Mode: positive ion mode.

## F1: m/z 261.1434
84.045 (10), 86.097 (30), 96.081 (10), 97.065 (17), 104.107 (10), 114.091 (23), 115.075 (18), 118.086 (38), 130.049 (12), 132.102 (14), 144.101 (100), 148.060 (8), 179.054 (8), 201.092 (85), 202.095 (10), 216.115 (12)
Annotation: Ion C11H21N2O5+, likely [M+H]+ of C11H20N2O5; structure open. Class: Carboxylic acids and derivatives. Confidence 0.95. tR 96 s.
Fragment ions: 84.045 C4H6NO+; 86.097 C5H12N+; 96.081 C6H10N+; 97.065 C6H9O+; 104.107 C5H14NO+; 114.091 C6H12NO+; 115.075 C6H11O2+; 118.086 C5H12NO2+; 130.049 C5H8NO3+; 132.102 C6H14NO2+; 144.101 C7H14NO2+; 148.060 C5H10NO4+
Ranked candidates for C11H20N2O5 [M+H]+: 2-(6-aminohexanoylamino)pentanedioic acid, NCCCCCC(=O)NC(CCC(=O)O)C(=O)O 0.13; 2-(5-aminohexanoylamino)pentanedioic acid, CC(N)CCCC(=O)NC(CCC(=O)O)C(=O)O 0.04; none of these 0.83

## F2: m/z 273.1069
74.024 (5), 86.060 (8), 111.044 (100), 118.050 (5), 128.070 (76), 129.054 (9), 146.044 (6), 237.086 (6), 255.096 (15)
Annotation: Ion C11H17N2O6+, likely [M+H]+ of C11H16N2O6; structure open. Class: Carboxylic acids and derivatives. Confidence 0.76. tR 98 s.
Fragment ions: 74.024 C2H4NO2+; 86.060 C4H8NO+; 111.044 C6H7O2+; 118.050 C4H8NO3+; 128.070 C6H10NO2+; 129.054 C6H9O3+; 146.044 C5H8NO4+; 237.086 C11H13N2O4+; 255.096 C11H15N2O5+

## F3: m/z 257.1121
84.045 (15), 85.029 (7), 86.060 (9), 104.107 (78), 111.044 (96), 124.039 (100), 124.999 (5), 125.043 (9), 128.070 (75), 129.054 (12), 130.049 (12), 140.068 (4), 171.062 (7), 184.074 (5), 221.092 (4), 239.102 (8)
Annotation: The ion is C11H17N2O5+. Class: Carboxylic acids and derivatives. Confidence 0.99. tR 98 s.
Fragment ions: 84.045 C4H6NO+; 85.029 C4H5O2+; 86.060 C4H8NO+; 104.107 C5H14NO+; 111.044 C6H7O2+; 124.039 C6H6NO2+; 128.070 C6H10NO2+; 129.054 C6H9O3+; 130.049 C5H8NO3+; 221.092 C11H13N2O3+; 239.102 C11H15N2O4+
Ranked candidates for C11H16N2O5 [M+H]+: NC(=O)CCC(NCc1ccc(CO)o1)C(=O)O 0.10; none of these 0.90

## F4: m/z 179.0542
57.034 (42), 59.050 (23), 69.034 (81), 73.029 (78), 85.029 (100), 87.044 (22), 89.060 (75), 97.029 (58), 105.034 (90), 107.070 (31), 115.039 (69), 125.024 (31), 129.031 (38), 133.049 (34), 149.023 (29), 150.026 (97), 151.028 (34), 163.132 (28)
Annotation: Ion C6H11O6+, likely [M+H]+ of C6H10O6; structure open. Confidence 0.95. tR 107 s.
Fragment ions: 57.034 C3H5O+; 59.050 C3H7O+; 69.034 C4H5O+; 73.029 C3H5O2+; 85.029 C4H5O2+; 87.044 C4H7O2+; 89.060 C4H9O2+; 97.029 C5H5O2+; 107.070 C4H11O3+; 115.039 C5H7O3+; 125.024 C6H5O3+; 133.049 C5H9O4+
Ranked candidates for C6H10O6 [M+H]+: Glucono-1,5-lactone, O=C1OC(CO)C(O)C(O)C1O 0.21; 2,6-dioxabicyclo[3.2.1]octane-3,4,7,8-tetrol, OC1OC2C(O)OC(C1O)C2O 0.19; 2,3,3a,5,6,6a-hexahydrofuro[3,2-b]furan-2,3,5,6-tetrol, OC1OC2C(O)C(O)OC2C1O 0.08; none of these 0.52

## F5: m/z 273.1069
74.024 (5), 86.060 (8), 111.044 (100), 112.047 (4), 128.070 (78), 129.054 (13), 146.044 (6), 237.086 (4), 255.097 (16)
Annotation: Ion C11H17N2O6+, likely [M+H]+ of C11H16N2O6; structure open. Class: Carboxylic acids and derivatives. Confidence 0.76. tR 119 s.
Fragment ions: 74.024 C2H4NO2+; 86.060 C4H8NO+; 111.044 C6H7O2+; 128.070 C6H10NO2+; 129.054 C6H9O3+; 146.044 C5H8NO4+; 237.086 C11H13N2O4+; 255.097 C11H15N2O5+

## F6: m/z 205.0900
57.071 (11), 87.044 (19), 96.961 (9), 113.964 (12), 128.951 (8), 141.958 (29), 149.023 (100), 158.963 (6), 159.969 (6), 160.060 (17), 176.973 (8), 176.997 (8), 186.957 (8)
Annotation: No annotation. tR 127 s.

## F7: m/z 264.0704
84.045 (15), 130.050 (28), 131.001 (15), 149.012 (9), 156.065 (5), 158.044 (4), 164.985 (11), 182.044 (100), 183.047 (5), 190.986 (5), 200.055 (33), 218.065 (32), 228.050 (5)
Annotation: Ion C9H14NO8+, likely [M+H]+ of C9H13NO8; structure open. Class: Carboxylic acids and derivatives. Confidence 0.95. tR 128 s.
Fragment ions: 84.045 C4H6NO+; 130.050 C5H8NO3+; 156.065 C7H10NO3+; 158.044 C6H8NO4+; 182.044 C8H8NO4+; 200.055 C8H10NO5+; 228.050 C9H10NO6+

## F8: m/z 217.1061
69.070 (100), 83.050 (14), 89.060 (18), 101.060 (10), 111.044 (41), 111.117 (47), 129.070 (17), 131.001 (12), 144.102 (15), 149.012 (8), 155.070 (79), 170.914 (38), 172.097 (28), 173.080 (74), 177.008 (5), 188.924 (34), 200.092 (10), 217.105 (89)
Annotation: Not annotated. tR 132 s.

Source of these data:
The study covers: Bacteria, Fungi
Mass spectrometer: Q Exactive Plus
Sample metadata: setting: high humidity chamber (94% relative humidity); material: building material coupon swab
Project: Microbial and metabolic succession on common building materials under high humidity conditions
